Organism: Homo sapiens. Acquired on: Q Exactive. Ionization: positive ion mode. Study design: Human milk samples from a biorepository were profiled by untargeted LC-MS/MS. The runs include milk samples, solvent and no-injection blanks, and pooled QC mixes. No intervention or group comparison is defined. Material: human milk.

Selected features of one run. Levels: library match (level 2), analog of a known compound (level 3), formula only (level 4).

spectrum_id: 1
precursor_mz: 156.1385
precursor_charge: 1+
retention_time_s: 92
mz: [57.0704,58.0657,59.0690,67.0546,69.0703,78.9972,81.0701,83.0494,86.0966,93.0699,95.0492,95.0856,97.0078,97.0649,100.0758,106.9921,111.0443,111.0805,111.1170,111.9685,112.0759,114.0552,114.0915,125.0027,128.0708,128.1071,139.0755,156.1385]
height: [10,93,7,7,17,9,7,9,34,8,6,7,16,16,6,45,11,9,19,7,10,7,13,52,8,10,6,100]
label: ["C4H9+ loss of C5H9NO","C3H8N+ loss of C6H10O",null,"C5H7+ loss of C4H11NO","C5H9+ loss of C4H9NO",null,"C6H9+ loss of C3H9NO","C5H7O+ loss of C4H11N","C5H12N+ loss of C4H6O","C7H9+ loss of C2H9NO",null,"C7H11+ loss of C2H7NO",null,"C6H9O+ loss of C3H9N","C5H10NO+ loss of C4H8",null,null,"C7H11O+ loss of C2H7N","C8H15+ loss of CH3NO",null,"C6H10NO+ loss of C3H8",null,"C6H12NO+ loss of C3H6",null,null,"C7H14NO+ loss of C2H4",null,"C9H18NO+ (precursor)"]
Result: Composition C9H18NO+; not identified further. (p = 0.98).
Chance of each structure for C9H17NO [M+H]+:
- Triacetonamine, CC1(C)CC(=O)CC(C)(C)N1 0.10
- 4,4-diethyl-3,3-dimethylazetidin-2-one, CCC1(CC)NC(=O)C1(C)C 0.03
- none of these 0.87

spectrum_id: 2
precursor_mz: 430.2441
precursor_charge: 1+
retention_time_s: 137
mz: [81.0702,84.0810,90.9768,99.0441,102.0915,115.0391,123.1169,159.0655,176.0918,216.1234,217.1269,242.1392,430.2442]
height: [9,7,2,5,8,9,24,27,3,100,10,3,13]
label: ["C6H9+","C5H10N+",null,"C5H7O2+","C5H12NO+","C5H7O3+","C9H15+","C7H11O4+",null,"C10H18NO4+",null,null,"C21H36NO8+ (precursor)"]
Result: Composition C21H36NO8+; not identified further. (p = 0.99)

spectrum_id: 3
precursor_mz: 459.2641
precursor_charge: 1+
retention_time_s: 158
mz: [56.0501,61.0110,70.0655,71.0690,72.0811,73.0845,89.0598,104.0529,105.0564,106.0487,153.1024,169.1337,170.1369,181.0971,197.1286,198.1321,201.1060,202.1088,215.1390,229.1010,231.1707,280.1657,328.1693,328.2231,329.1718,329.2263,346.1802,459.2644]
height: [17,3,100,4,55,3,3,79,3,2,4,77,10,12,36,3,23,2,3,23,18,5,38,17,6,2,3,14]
label: ["C3H6N+",null,"C4H8N+",null,"C4H10N+",null,null,"C4H10NS+",null,null,null,"C9H17N2O+",null,"C9H13N2O2+","C10H17N2O2+",null,"C9H17N2OS+",null,null,null,"C11H23N2O3+","C14H22N3O3+","C15H26N3O3S+","C16H30N3O4+",null,null,null,"C21H39N4O5S+ (precursor)"]
Result: Likely formula C21H38N4O5S ([M+H]+, ion C21H39N4O5S+). Likely class: Carboxylic acids and derivatives. (p = 1.00)

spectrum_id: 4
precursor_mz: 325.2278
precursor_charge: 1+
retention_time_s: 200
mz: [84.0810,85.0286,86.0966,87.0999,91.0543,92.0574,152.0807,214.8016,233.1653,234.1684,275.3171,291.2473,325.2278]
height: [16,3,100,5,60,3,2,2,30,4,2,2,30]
label: ["C5H10N+",null,"C5H12N+",null,"C7H7+ benzyl/tropylium",null,null,null,"C14H21N2O+ loss of C7H8",null,null,null,"C21H29N2O+ (precursor)"]
Result: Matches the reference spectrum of Denatonium. Formula C21H29N2O, ion [M]+, structure CC[N+](CC)(CC(=O)Nc1c(C)cccc1C)Cc1ccccc1.
